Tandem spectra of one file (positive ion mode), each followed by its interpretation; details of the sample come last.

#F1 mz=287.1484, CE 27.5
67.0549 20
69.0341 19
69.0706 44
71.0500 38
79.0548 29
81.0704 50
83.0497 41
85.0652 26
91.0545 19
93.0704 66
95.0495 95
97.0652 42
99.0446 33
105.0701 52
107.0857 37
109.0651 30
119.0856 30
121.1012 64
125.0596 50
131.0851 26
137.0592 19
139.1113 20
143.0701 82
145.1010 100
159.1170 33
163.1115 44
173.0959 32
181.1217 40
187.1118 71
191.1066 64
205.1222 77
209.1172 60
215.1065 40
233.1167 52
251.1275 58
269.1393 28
Best formula C14H22O6 as [M+H]+; not identified further.
Peaks: 67.0549 C5H7+; 69.0341 C4H5O+; 69.0706 C5H9+; 71.0500 C4H7O+; 79.0548 C6H7+; 81.0704 C6H9+; 83.0497 C5H7O+; 85.0652 C5H9O+; 91.0545 C7H7+; 93.0704 C7H9+; 95.0495 C6H7O+; 97.0652 C6H9O+; 99.0446 C5H7O2+; 105.0701 C8H9+; 107.0857 C8H11+; 109.0651 C7H9O+; 119.0856 C9H11+; 121.1012 C9H13+; 125.0596 C7H9O2+; 131.0851 C10H11+; 137.0592 C8H9O2+; 139.1113 C9H15O+; 143.0701 C7H11O3+; 145.1010 C11H13+; 159.1170 C12H15+; 163.1115 C11H15O+; 173.0959 C12H13O+; 181.1217 C11H17O2+; 187.1118 C13H15O+; 191.1066 C12H15O2+ (C2H8O4 lost); 205.1222 C13H17O2+ (CH6O4 lost); 209.1172 C12H17O3+ (C2H6O3 lost); 215.1065 C14H15O2+ (H8O4 lost); 233.1167 C14H17O3+ (3 H2O lost); 251.1275 C14H19O4+ (2 H2O lost); 269.1393 C14H21O5+ (H2O lost)

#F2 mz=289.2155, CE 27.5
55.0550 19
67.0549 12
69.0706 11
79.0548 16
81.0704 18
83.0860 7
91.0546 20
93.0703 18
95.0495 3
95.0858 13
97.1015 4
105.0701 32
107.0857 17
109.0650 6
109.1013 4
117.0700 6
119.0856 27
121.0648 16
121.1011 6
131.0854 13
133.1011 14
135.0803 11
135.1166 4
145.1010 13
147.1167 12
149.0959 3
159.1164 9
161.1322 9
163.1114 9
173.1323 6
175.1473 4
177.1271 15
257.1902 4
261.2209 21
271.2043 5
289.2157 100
Ion formula C19H29O2+; adduct and structure open.
Peaks: 55.0550 C4H7+; 67.0549 C5H7+; 69.0706 C5H9+; 79.0548 C6H7+; 81.0704 C6H9+; 83.0860 C6H11+; 91.0546 C7H7+; 93.0703 C7H9+; 95.0495 C6H7O+; 95.0858 C7H11+; 97.1015 C7H13+; 105.0701 C8H9+; 107.0857 C8H11+; 109.0650 C7H9O+; 109.1013 C8H13+; 117.0700 C9H9+; 119.0856 C9H11+; 121.0648 C8H9O+; 121.1011 C9H13+; 131.0854 C10H11+; 133.1011 C10H13+; 135.0803 C9H11O+; 135.1166 C10H15+; 145.1010 C11H13+; 147.1167 C11H15+; 149.0959 C10H13O+; 159.1164 C12H15+; 161.1322 C12H17+; 163.1114 C11H15O+; 173.1323 C13H17+; 177.1271 C12H17O+; 257.1902 C18H25O+ (CH4O lost); 261.2209 C18H29O+ (CO lost); 289.2157 C19H29O2+ precursor

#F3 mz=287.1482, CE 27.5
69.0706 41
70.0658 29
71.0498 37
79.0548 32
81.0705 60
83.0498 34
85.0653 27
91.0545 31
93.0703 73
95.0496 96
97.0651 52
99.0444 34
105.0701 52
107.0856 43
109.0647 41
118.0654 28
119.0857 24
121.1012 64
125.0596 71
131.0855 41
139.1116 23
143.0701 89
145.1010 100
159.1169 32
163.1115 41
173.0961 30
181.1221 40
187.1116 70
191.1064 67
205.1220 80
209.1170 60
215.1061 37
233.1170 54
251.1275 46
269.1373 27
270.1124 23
Ion C14H23O6+; neutral C14H22O6, RDBE 4; structure open.
Peaks: 69.0706 C5H9+; 71.0498 C4H7O+; 79.0548 C6H7+; 81.0705 C6H9+; 83.0498 C5H7O+; 85.0653 C5H9O+; 91.0545 C7H7+; 93.0703 C7H9+; 95.0496 C6H7O+; 97.0651 C6H9O+; 99.0444 C5H7O2+; 105.0701 C8H9+; 107.0856 C8H11+; 109.0647 C7H9O+; 119.0857 C9H11+; 121.1012 C9H13+; 125.0596 C7H9O2+; 131.0855 C10H11+; 139.1116 C9H15O+; 143.0701 C7H11O3+; 145.1010 C11H13+; 159.1169 C12H15+; 163.1115 C11H15O+; 173.0961 C12H13O+; 181.1221 C11H17O2+; 187.1116 C13H15O+; 191.1064 C12H15O2+ (C2H8O4 lost); 205.1220 C13H17O2+ (CH6O4 lost); 209.1170 C12H17O3+ (C2H6O3 lost); 215.1061 C14H15O2+ (H8O4 lost); 233.1170 C14H17O3+ (3 H2O lost); 251.1275 C14H19O4+ (2 H2O lost)

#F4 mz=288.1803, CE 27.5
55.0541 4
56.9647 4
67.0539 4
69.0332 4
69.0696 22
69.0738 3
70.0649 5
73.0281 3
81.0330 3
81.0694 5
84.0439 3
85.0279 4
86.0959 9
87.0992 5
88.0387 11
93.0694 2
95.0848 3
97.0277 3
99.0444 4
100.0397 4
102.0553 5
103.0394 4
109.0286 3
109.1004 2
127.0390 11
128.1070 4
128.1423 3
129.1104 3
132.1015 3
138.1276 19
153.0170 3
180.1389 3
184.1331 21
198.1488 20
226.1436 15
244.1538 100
Ion formula C14H26NO5+; adduct and structure open.
Peaks: 55.0541 C4H7+; 69.0696 C5H9+; 70.0649 C4H8N+; 81.0694 C6H9+; 85.0279 C4H5O2+; 86.0959 C5H12N+; 88.0387 C3H6NO2+; 99.0444 C5H7O2+; 102.0553 C4H8NO2+; 103.0394 C4H7O3+; 127.0390 C6H7O3+; 138.1276 C9H16N+; 184.1331 C10H18NO2+; 198.1488 C11H20NO2+ (C3H6O3 lost); 226.1436 C12H20NO3+ (C2H6O2 lost); 244.1538 C12H22NO4+ (C2H4O lost)

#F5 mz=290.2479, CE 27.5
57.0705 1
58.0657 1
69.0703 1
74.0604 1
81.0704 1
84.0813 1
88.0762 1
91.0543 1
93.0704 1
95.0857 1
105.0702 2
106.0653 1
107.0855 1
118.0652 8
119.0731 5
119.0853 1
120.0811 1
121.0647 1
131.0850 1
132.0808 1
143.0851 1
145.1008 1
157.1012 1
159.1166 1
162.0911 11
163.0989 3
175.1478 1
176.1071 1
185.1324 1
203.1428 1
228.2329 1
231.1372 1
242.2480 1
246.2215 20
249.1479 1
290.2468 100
Ion formula C19H32NO+; adduct and structure open.
Peaks: 81.0704 C6H9+; 84.0813 C5H10N+; 88.0762 C4H10NO+; 105.0702 C8H9+; 118.0652 C8H8N+; 119.0731 C8H9N+•; 119.0853 C9H11+; 120.0811 C8H10N+; 132.0808 C9H10N+; 162.0911 C10H12NO+; 163.0989 C10H13NO+•; 203.1428 C14H19O+ (C5H13N lost); 246.2215 C17H28N+ (C2H4O lost); 290.2468 C19H32NO+ precursor

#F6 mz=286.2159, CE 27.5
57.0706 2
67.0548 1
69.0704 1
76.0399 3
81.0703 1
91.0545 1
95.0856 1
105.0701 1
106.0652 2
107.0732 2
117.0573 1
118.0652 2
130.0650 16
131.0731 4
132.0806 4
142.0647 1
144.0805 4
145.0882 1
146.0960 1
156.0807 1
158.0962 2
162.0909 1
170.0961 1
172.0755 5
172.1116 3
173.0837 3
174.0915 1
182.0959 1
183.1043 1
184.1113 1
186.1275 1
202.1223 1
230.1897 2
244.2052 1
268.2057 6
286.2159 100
Ion formula C19H28NO+; adduct and structure open.
Peaks: 57.0706 C4H9+; 67.0548 C5H7+; 69.0704 C5H9+; 81.0703 C6H9+; 91.0545 C7H7+; 95.0856 C7H11+; 105.0701 C8H9+; 106.0652 C7H8N+; 107.0732 C7H9N+•; 118.0652 C8H8N+; 130.0650 C9H8N+; 131.0731 C9H9N+•; 132.0806 C9H10N+; 142.0647 C10H8N+; 144.0805 C10H10N+; 146.0960 C10H12N+; 156.0807 C11H10N+; 158.0962 C11H12N+; 162.0909 C10H12NO+; 170.0961 C12H12N+; 172.0755 C11H10NO+; 172.1116 C12H14N+; 173.0837 C11H11NO+•; 174.0915 C11H12NO+; 186.1275 C13H16N+; 202.1223 C13H16NO+ (C6H12 lost); 268.2057 C19H26N+ (H2O lost); 286.2159 C19H28NO+ precursor

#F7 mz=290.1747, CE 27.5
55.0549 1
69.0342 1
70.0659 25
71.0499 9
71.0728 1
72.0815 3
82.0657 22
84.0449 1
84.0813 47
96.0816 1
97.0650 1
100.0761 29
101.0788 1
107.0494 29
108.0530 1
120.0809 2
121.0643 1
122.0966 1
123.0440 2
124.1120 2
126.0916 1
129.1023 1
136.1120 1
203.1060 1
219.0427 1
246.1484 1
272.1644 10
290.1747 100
The ion is best explained as C17H24NO3+.
Peaks: 70.0659 C4H8N+; 71.0499 C4H7O+; 72.0815 C4H10N+; 82.0657 C5H8N+; 84.0813 C5H10N+; 100.0761 C5H10NO+; 107.0494 C7H7O+; 120.0809 C8H10N+; 123.0440 C7H7O2+; 124.1120 C8H14N+; 272.1644 C17H22NO2+ (H2O lost); 290.1747 C17H24NO3+ precursor

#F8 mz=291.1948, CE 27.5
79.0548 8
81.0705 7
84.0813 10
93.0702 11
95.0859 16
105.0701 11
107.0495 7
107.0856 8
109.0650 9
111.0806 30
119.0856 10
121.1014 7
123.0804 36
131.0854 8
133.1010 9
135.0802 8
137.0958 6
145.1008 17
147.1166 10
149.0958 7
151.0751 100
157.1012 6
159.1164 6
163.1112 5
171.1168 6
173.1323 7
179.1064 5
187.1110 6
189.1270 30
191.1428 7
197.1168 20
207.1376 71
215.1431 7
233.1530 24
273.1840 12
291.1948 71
Ion formula C18H27O3+; adduct and structure open.
Peaks: 79.0548 C6H7+; 81.0705 C6H9+; 93.0702 C7H9+; 95.0859 C7H11+; 105.0701 C8H9+; 107.0495 C7H7O+; 107.0856 C8H11+; 109.0650 C7H9O+; 111.0806 C7H11O+; 119.0856 C9H11+; 121.1014 C9H13+; 123.0804 C8H11O+; 131.0854 C10H11+; 133.1010 C10H13+; 135.0802 C9H11O+; 137.0958 C9H13O+; 145.1008 C11H13+; 147.1166 C11H15+; 149.0958 C10H13O+; 151.0751 C9H11O2+; 157.1012 C12H13+; 159.1164 C12H15+; 163.1112 C11H15O+; 171.1168 C13H15+; 173.1323 C13H17+; 179.1064 C11H15O2+; 189.1270 C13H17O+; 191.1428 C13H19O+; 197.1168 C11H17O3+ (C7H10 lost); 207.1376 C13H19O2+ (C5H8O lost); 215.1431 C15H19O+ (C3H8O2 lost); 233.1530 C15H21O2+ (C3H6O lost); 291.1948 C18H27O3+ precursor

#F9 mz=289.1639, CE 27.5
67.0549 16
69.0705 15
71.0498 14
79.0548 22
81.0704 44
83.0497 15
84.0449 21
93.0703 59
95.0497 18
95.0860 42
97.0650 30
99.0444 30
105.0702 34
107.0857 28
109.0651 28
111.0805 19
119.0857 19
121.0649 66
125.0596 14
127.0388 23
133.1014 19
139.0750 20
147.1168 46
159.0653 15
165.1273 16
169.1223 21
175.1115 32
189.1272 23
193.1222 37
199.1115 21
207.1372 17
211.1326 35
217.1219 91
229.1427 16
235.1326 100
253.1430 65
Ion C14H25O6+, likely [M+H]+ of C14H24O6; structure open.
Chance of each structure for C14H24O6 [M+H]+: 3,10-dihydroxy-4,9-dimethyldodec-6-enedioic acid, CC(CC=CCC(C)C(O)CC(=O)O)C(O)CC(=O)O 30%; other 70%
Peaks: 67.0549 C5H7+; 69.0705 C5H9+; 71.0498 C4H7O+; 79.0548 C6H7+; 81.0704 C6H9+; 83.0497 C5H7O+; 93.0703 C7H9+; 95.0497 C6H7O+; 95.0860 C7H11+; 97.0650 C6H9O+; 99.0444 C5H7O2+; 105.0702 C8H9+; 107.0857 C8H11+; 109.0651 C7H9O+; 111.0805 C7H11O+; 119.0857 C9H11+; 121.0649 C8H9O+; 125.0596 C7H9O2+; 127.0388 C6H7O3+; 133.1014 C10H13+; 139.0750 C8H11O2+; 147.1168 C11H15+; 159.0653 C7H11O4+; 165.1273 C11H17O+; 169.1223 C10H17O2+; 175.1115 C12H15O+; 189.1272 C13H17O+; 193.1222 C12H17O2+ (C2H8O4 lost); 199.1115 C14H15O+ (H10O5 lost); 211.1326 C12H19O3+ (C2H6O3 lost); 217.1219 C14H17O2+ (H8O4 lost); 235.1326 C14H19O3+ (3 H2O lost); 253.1430 C14H21O4+ (2 H2O lost)

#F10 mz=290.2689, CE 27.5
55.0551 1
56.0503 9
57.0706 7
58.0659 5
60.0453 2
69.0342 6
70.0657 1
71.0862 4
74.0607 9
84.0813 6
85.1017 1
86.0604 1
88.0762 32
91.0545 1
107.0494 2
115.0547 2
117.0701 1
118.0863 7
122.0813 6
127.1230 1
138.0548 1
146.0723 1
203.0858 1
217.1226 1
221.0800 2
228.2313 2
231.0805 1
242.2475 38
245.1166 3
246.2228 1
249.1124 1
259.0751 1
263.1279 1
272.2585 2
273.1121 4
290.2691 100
Ion formula C16H36NO3+; adduct and structure open.
Peaks: 56.0503 C3H6N+; 57.0706 C4H9+; 58.0659 C3H8N+; 60.0453 C2H6NO+; 69.0342 C4H5O+; 71.0862 C5H11+; 74.0607 C3H8NO+; 84.0813 C5H10N+; 88.0762 C4H10NO+; 118.0863 C5H12NO2+; 122.0813 C4H12NO3+; 242.2475 C15H32NO+ (CH4O2 lost); 272.2585 C16H34NO2+ (H2O lost); 290.2691 C16H36NO3+ precursor

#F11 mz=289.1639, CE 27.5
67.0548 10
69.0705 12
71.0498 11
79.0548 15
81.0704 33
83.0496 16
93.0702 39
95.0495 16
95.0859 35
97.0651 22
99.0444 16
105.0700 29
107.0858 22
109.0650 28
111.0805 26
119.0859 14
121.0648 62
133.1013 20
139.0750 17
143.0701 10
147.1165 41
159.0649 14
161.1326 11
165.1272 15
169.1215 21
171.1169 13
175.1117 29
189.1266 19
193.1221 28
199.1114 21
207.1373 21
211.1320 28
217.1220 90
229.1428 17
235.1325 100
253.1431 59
Ion C14H25O6+, likely [M+H]+ of C14H24O6; structure open.
Chance of each structure for C14H24O6 [M+H]+: 3,10-dihydroxy-4,9-dimethyldodec-6-enedioic acid, CC(CC=CCC(C)C(O)CC(=O)O)C(O)CC(=O)O 30%; other 70%
Peaks: 67.0548 C5H7+; 69.0705 C5H9+; 71.0498 C4H7O+; 79.0548 C6H7+; 81.0704 C6H9+; 83.0496 C5H7O+; 93.0702 C7H9+; 95.0495 C6H7O+; 95.0859 C7H11+; 97.0651 C6H9O+; 99.0444 C5H7O2+; 105.0700 C8H9+; 107.0858 C8H11+; 109.0650 C7H9O+; 111.0805 C7H11O+; 119.0859 C9H11+; 121.0648 C8H9O+; 133.1013 C10H13+; 139.0750 C8H11O2+; 143.0701 C7H11O3+; 147.1165 C11H15+; 159.0649 C7H11O4+; 161.1326 C12H17+; 165.1272 C11H17O+; 171.1169 C13H15+; 175.1117 C12H15O+; 193.1221 C12H17O2+ (C2H8O4 lost); 199.1114 C14H15O+ (H10O5 lost); 207.1373 C13H19O2+ (CH6O4 lost); 217.1220 C14H17O2+ (H8O4 lost); 229.1428 C12H21O4+ (C2H4O2 lost); 235.1325 C14H19O3+ (3 H2O lost); 253.1431 C14H21O4+ (2 H2O lost)

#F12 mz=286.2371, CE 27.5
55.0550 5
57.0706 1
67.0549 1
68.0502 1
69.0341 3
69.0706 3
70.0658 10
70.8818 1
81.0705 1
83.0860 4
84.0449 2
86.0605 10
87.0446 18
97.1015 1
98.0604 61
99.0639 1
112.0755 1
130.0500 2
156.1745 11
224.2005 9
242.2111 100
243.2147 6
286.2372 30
Best ion formula, uncertain: C16H32NO3+.
Peaks: 55.0550 C4H7+; 70.0658 C4H8N+; 83.0860 C6H11+; 86.0605 C4H8NO+; 87.0446 C4H7O2+; 98.0604 C5H8NO+; 156.1745 C10H22N+; 224.2005 C14H26NO+ (C2H6O2 lost); 242.2111 C14H28NO2+ (C2H4O lost); 286.2372 C16H32NO3+ precursor

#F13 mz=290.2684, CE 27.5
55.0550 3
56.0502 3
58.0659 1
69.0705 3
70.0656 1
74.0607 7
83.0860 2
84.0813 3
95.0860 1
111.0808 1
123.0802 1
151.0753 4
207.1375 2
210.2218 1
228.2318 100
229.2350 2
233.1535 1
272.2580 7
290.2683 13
Ion C16H36NO3+, likely [M+H]+ of C16H35NO3; structure open.
Chance of each structure for C16H35NO3 [M+H]+: N,N-bis(2-hydroxyethyl)dodecan-1-amine oxide, CCCCCCCCCCCC[N+]([O-])(CCO)CCO 23%; 2-[decyl-[2-(2-hydroxyethoxy)ethyl]amino]ethanol, CCCCCCCCCCN(CCO)CCOCCO 21%; 1-[bis(2-hydroxyethyl)amino]dodecan-2-ol, CCCCCCCCCCC(O)CN(CCO)CCO 5%; other 51%
Peaks: 74.0607 C3H8NO+; 228.2318 C14H30NO+ (C2H6O2 lost); 272.2580 C16H34NO2+ (H2O lost); 290.2683 C16H36NO3+ precursor

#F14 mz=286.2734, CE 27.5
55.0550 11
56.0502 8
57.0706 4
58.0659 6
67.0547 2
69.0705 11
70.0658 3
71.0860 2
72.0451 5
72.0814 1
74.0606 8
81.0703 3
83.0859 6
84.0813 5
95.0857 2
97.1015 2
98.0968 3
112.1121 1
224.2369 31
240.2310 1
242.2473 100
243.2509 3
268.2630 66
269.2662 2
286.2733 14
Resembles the [M+H]+ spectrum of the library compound (CCCCCCCCCCCCCNC(CO)C(=O)O, m/z 288.2533); the precursor differs by +CH2 -O. Likely C17H35NO2, observed as [M+H]+. The formula is firmer than the structure.
Peaks: 56.0502 C3H6N+; 57.0706 C4H9+; 58.0659 C3H8N+; 70.0658 C4H8N+; 71.0860 C5H11+; 72.0814 C4H10N+; 74.0606 C3H8NO+; 224.2369 C15H30N+ (C2H6O2 lost); 242.2473 C15H32NO+ (C2H4O lost); 268.2630 C17H34NO+ (H2O lost); 286.2733 C17H36NO2+ precursor

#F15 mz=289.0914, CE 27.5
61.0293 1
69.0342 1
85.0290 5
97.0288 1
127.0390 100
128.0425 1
Ion formula C12H17O8+; adduct and structure open.
Peaks: 85.0290 C4H5O2+; 127.0390 C6H7O3+

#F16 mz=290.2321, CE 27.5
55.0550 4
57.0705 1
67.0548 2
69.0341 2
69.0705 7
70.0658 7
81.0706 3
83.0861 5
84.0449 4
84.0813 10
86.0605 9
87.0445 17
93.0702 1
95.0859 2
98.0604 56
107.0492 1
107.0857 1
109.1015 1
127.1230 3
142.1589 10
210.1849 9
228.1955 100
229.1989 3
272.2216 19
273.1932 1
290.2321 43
Ion C15H32NO4+, likely [M+H]+ of C15H31NO4; structure open.
Peaks: 69.0705 C5H9+; 70.0658 C4H8N+; 83.0861 C6H11+; 84.0813 C5H10N+; 86.0605 C4H8NO+; 87.0445 C4H7O2+; 98.0604 C5H8NO+; 142.1589 C9H20N+; 210.1849 C13H24NO+ (C2H8O3 lost); 228.1955 C13H26NO2+ (C2H6O2 lost); 272.2216 C15H30NO3+ (H2O lost); 290.2321 C15H32NO4+ precursor

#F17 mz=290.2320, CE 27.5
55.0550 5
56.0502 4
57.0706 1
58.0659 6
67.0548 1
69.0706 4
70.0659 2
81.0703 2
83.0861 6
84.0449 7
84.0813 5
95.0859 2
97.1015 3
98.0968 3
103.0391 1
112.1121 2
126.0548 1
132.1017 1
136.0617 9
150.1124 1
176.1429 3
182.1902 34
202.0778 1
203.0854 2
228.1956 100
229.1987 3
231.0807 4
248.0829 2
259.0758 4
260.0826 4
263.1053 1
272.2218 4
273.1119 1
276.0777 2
Ion C15H32NO4+, likely [M+H]+ of C15H31NO4; structure open.
Peaks: 55.0550 C4H7+; 58.0659 C3H8N+; 83.0861 C6H11+; 84.0449 C4H6NO+; 84.0813 C5H10N+; 182.1902 C12H24N+; 228.1956 C13H26NO2+ (C2H6O2 lost)

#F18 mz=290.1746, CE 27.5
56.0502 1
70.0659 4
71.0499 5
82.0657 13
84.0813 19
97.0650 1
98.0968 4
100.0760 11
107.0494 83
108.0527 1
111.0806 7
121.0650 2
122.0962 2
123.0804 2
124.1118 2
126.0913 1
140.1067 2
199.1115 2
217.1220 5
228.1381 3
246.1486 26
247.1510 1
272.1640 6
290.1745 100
Ion formula C17H24NO3+; adduct and structure open.
Peaks: 70.0659 C4H8N+; 71.0499 C4H7O+; 82.0657 C5H8N+; 84.0813 C5H10N+; 98.0968 C6H12N+; 100.0760 C5H10NO+; 107.0494 C7H7O+; 111.0806 C7H11O+; 217.1220 C14H17O2+ (C3H7NO lost); 246.1486 C15H20NO2+ (C2H4O lost); 272.1640 C17H22NO2+ (H2O lost); 290.1745 C17H24NO3+ precursor

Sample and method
Species named by the depositors: Coriandrum sativum
Acquired on: Q Exactive
Dataset: Reference metabolome of Coriandrum sativum, several tissues, redundant spectra removed
